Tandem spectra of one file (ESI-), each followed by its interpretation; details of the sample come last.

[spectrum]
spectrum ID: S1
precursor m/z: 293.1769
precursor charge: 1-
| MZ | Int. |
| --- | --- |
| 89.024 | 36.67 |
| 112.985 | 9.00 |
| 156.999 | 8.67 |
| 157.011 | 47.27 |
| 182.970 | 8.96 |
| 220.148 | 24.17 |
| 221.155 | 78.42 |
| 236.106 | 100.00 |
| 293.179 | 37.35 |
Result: Likely formula C17H26O4 ([M-H]-, ion C17H25O4-). (p = 0.97). Eluted at 17.7 min. Collision energy 25.
Fragment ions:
220.148: C14H20O2-•
221.155: C14H21O2- loss of C3H4O2
236.106: C13H16O4-•
293.179: precursor

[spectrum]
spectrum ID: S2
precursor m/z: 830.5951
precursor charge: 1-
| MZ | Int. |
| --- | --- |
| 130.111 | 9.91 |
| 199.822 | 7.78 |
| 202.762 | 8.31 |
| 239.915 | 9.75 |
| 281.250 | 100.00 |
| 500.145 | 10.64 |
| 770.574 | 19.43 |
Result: Level 3: PC 18:1_18:1 | C44H84NO8P | [M+HCOO]-. Eluted at 17.7 min. Collision energy 25.
Fragment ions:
281.250: C18H33O2-
770.574: C43H81NO8P- loss of C2H4O2

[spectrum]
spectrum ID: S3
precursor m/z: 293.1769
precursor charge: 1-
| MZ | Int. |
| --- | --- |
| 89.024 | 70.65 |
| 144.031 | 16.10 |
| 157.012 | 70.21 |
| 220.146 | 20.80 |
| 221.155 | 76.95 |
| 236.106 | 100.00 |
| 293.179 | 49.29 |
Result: Likely formula C17H26O4 ([M-H]-, ion C17H25O4-). (p = 0.97). Eluted at 17.8 min. Collision energy 25.
Fragment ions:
89.024: C3H5O3-
221.155: C14H21O2- loss of C3H4O2
236.106: C13H16O4-•
293.179: precursor

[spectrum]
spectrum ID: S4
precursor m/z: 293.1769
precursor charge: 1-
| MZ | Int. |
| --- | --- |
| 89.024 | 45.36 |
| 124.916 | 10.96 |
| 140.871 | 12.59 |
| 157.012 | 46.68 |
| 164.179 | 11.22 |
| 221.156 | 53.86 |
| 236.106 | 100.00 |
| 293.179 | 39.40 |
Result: Likely formula C17H26O4 ([M-H]-, ion C17H25O4-). (p = 0.96). Eluted at 17.9 min. Collision energy 25.
Fragment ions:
89.024: C3H5O3-
221.156: C14H21O2- loss of C3H4O2
236.106: C13H16O4-•
293.179: precursor

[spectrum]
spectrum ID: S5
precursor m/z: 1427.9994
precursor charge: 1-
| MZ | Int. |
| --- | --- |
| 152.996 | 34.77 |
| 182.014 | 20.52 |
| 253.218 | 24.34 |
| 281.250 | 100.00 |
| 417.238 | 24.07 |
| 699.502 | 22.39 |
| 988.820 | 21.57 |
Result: No annotation. Eluted at 17.9 min. Collision energy 25.

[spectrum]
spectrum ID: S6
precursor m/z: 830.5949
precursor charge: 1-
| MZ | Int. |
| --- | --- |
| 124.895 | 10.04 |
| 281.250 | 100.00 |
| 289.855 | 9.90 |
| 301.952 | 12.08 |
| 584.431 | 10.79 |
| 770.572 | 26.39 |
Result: Level 3: PC 18:1_18:1 | C44H84NO8P | [M+HCOO]-. Eluted at 18.0 min. Collision energy 25.
Fragment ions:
281.250: C18H33O2-
584.431: C29H63NO8P-
770.572: C43H81NO8P- loss of C2H4O2

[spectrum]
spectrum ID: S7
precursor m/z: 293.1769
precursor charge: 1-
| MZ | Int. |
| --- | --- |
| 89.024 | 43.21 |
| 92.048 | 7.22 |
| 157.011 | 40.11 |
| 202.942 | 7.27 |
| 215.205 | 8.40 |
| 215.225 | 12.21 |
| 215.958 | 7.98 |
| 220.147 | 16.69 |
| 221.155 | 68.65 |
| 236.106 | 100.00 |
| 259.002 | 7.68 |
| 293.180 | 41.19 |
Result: Likely formula C17H26O4 ([M-H]-, ion C17H25O4-). (p = 0.96). Eluted at 18.0 min. Collision energy 25.
Fragment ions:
220.147: C14H20O2-•
221.155: C14H21O2- loss of C3H4O2
236.106: C13H16O4-•
293.180: precursor

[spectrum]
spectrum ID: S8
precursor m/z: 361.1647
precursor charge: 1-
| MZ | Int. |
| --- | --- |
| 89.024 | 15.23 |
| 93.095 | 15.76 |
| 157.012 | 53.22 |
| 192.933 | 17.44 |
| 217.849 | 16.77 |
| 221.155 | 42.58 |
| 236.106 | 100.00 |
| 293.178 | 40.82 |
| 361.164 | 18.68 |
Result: Likely formula C17H26O4 ([M-H+HCOONa]-, ion C18H26NaO6-). This ion alone may not settle the call. (p = 0.90). Eluted at 18.0 min. Collision energy 25.
Fragment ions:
89.024: C3H5O3-
157.012: C4H6NaO5-
221.155: C14H21O2-
236.106: C13H16O4-•
361.164: precursor

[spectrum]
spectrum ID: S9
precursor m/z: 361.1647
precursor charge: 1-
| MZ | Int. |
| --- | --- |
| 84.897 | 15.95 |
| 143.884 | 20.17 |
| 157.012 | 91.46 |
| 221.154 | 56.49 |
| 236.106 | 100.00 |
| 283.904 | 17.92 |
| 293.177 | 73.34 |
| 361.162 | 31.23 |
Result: Likely formula C17H26O4 ([M-H+HCOONa]-, ion C18H26NaO6-). This ion alone may not settle the call. (p = 0.91). Eluted at 18.2 min. Collision energy 25.
Fragment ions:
157.012: C4H6NaO5-
236.106: C13H16O4-•
293.177: C17H25O4- loss of CHNaO2
361.162: precursor

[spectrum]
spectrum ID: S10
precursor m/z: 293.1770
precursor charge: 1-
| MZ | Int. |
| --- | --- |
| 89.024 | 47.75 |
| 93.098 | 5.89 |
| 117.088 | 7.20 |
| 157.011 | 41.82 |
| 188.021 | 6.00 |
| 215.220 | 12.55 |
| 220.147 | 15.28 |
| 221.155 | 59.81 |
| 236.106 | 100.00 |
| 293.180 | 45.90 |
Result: Likely formula C17H26O4 ([M-H]-, ion C17H25O4-). (p = 0.97). Eluted at 18.2 min. Collision energy 25.
Fragment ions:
220.147: C14H20O2-•
221.155: C14H21O2- loss of C3H4O2
236.106: C13H16O4-•
293.180: precursor

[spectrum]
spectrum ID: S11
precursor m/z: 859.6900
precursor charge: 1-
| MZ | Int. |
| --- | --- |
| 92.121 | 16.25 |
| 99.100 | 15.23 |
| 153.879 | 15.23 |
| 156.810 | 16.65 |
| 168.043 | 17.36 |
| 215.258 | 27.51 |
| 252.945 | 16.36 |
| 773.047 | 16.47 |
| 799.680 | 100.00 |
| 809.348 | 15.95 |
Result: Not annotated. Eluted at 18.4 min. Collision energy 25.

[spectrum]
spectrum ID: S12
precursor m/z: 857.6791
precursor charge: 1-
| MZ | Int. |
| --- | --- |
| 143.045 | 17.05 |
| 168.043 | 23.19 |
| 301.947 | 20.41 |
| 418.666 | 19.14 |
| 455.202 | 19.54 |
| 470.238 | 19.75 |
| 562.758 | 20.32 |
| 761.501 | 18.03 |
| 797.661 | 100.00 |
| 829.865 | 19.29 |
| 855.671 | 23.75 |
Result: Lipid: SM 42:2;O2 (C47H93N2O6P, [M+HCOO]-). Eluted at 18.4 min. Collision energy 25.
Fragment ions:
168.043: C4H11NO4P-

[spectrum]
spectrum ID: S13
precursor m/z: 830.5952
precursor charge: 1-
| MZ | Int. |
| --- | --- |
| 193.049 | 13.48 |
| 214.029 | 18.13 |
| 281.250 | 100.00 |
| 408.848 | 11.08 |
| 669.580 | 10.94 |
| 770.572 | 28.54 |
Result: Lipid: PC 18:1_18:1 (C44H84NO8P, [M+HCOO]-). Eluted at 18.4 min. Collision energy 25.
Fragment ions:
214.029: C8H9NO4P-
281.250: C18H33O2-
770.572: C43H81NO8P- loss of C2H4O2

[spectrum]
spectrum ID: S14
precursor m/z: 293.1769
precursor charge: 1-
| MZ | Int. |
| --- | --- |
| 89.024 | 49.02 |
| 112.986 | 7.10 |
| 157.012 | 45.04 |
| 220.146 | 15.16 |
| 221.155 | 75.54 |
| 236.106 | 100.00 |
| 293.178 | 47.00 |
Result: Likely formula C17H26O4 ([M-H]-, ion C17H25O4-). (p = 0.97). Eluted at 18.5 min. Collision energy 25.
Fragment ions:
89.024: C3H5O3-
221.155: C14H21O2- loss of C3H4O2
236.106: C13H16O4-•
293.178: precursor

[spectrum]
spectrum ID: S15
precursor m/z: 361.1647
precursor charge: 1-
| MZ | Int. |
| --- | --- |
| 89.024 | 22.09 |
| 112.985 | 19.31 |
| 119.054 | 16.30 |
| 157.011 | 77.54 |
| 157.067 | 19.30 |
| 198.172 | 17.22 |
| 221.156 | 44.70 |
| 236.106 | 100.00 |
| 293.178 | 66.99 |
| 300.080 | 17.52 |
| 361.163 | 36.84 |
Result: Likely formula C17H26O4 ([M-H+HCOONa]-, ion C18H26NaO6-). This ion alone may not settle the call. (p = 0.91). Eluted at 18.5 min. Collision energy 25.
Fragment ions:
89.024: C3H5O3-
112.985: C2H2NaO4-
157.067: C11H9O-
221.156: C14H21O2-
236.106: C13H16O4-•
361.163: precursor

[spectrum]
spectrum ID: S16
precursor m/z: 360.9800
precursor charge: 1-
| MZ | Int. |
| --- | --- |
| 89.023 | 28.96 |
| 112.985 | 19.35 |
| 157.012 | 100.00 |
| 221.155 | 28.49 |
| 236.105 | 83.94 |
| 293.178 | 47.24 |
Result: No annotation. Eluted at 18.6 min. Collision energy 25.

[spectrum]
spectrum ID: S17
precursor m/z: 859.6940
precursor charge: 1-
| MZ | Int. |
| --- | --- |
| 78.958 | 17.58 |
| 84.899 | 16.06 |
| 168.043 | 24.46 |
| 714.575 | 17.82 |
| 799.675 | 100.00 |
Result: Lipid: SM 42:1;O2 (C47H95N2O6P, [M+HCOO]-). Eluted at 18.6 min. Collision energy 25.
Fragment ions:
168.043: C4H11NO4P-
714.575: C45H79O4P-•
799.675: C46H92N2O6P- loss of C2H4O2

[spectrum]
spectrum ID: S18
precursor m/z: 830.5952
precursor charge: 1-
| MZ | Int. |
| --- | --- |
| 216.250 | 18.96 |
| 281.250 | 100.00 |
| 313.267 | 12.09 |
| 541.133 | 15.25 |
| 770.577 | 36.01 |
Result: Fragments are those of a phosphatidylcholine. Mass fits PC 18:1_18:1, C44H84NO8P, as [M+HCOO]-. Eluted at 18.7 min. Collision energy 25.
Fragment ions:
281.250: C18H33O2-

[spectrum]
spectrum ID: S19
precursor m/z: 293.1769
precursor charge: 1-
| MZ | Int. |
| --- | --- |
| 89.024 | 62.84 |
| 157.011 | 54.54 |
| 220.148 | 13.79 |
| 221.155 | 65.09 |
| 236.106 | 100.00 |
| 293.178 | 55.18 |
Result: Likely formula C17H26O4 ([M-H]-, ion C17H25O4-). (p = 0.97). Eluted at 18.7 min. Collision energy 25.
Fragment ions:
220.148: C14H20O2-•
221.155: C14H21O2- loss of C3H4O2
236.106: C13H16O4-•
293.178: precursor

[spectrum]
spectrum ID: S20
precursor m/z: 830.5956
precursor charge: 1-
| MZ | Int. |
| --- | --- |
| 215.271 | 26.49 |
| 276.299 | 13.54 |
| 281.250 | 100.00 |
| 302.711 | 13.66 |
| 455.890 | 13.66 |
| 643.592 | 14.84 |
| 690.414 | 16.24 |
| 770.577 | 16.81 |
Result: Lipid: PC 18:1_18:1 (C44H84NO8P, [M+HCOO]-). Eluted at 18.8 min. Collision energy 25.
Fragment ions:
281.250: C18H33O2-
643.592: C39H79O6-

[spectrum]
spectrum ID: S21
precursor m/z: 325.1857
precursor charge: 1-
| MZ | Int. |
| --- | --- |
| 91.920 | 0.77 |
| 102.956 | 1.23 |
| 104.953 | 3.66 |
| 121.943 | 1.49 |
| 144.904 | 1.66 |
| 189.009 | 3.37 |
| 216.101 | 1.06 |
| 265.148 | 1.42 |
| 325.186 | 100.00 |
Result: Unknown. Eluted at 19.0 min. Collision energy 25.

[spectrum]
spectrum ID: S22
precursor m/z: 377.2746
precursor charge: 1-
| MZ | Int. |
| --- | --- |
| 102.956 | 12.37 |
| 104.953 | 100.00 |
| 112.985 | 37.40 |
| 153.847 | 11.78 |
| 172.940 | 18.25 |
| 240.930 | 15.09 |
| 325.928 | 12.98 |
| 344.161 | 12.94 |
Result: No confident match or formula. Eluted at 19.1 min. Collision energy 25.

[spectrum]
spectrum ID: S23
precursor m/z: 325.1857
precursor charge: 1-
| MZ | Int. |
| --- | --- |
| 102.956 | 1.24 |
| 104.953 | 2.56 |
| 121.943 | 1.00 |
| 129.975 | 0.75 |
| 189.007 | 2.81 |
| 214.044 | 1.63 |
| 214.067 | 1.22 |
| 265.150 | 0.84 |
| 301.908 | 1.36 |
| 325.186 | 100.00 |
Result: No annotation. Eluted at 19.1 min. Collision energy 25.

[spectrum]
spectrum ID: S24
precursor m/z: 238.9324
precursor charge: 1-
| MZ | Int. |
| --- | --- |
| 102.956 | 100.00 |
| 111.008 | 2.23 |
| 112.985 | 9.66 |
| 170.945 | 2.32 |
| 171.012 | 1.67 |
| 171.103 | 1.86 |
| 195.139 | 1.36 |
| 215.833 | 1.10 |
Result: Unassigned. Eluted at 19.4 min. Collision energy 25.

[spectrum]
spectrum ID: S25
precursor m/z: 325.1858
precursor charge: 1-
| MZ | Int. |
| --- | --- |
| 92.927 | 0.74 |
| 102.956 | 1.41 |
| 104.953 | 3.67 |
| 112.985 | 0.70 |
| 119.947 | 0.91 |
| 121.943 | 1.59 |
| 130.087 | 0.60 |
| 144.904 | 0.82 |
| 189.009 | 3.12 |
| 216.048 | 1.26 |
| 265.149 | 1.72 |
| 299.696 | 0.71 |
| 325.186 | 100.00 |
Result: Not annotated. Eluted at 19.4 min. Collision energy 25.

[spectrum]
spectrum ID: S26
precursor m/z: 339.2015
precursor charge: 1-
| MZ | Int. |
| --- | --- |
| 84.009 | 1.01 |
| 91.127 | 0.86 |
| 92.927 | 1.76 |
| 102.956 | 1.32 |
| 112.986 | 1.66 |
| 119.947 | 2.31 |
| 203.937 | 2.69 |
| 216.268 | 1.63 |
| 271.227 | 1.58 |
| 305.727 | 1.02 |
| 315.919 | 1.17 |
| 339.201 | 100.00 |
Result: No confident match or formula. Eluted at 19.4 min. Collision energy 25.

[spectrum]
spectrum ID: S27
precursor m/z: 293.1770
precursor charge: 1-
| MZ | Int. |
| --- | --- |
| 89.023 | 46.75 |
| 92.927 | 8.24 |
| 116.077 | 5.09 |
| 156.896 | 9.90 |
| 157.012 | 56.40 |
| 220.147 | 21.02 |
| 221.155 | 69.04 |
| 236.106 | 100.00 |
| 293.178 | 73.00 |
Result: Likely formula C17H26O4 ([M-H]-, ion C17H25O4-). (p = 0.97). Eluted at 19.4 min. Collision energy 25.
Fragment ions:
220.147: C14H20O2-•
221.155: C14H21O2- loss of C3H4O2
236.106: C13H16O4-•
293.178: precursor

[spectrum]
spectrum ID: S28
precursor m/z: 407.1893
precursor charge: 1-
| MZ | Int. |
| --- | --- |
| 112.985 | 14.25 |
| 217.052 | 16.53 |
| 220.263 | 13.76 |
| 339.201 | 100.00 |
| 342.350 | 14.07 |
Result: No annotation. Eluted at 19.5 min. Collision energy 25.

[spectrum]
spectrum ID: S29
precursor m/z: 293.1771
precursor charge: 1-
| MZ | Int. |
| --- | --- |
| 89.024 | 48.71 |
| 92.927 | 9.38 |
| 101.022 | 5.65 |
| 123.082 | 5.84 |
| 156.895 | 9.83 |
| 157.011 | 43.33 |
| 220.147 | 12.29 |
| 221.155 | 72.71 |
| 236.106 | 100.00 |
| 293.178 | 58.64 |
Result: Likely formula C17H26O4 ([M-H]-, ion C17H25O4-). (p = 0.97). Eluted at 19.6 min. Collision energy 25.
Fragment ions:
123.082: C8H11O-
220.147: C14H20O2-•
221.155: C14H21O2- loss of C3H4O2
236.106: C13H16O4-•
293.178: precursor

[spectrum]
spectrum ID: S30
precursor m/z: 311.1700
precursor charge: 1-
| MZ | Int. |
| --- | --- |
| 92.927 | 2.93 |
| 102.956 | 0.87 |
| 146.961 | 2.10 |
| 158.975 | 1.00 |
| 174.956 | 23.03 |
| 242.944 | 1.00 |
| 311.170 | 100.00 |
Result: Not annotated. Eluted at 19.6 min. Collision energy 25.

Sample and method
Species: Homo sapiens
Instrument: ABI Sciex 6600 TripleTOF
This injection: material: Cultured cells; strain: PLC/PRF/5 (PLC) hepatocellular carcinoma cell line; genotype: circLARP2 knockout; chromatography: HILIC; ACQUITY UPLC BEH Amide (100 x 2.1mm,1.7um)
Dataset: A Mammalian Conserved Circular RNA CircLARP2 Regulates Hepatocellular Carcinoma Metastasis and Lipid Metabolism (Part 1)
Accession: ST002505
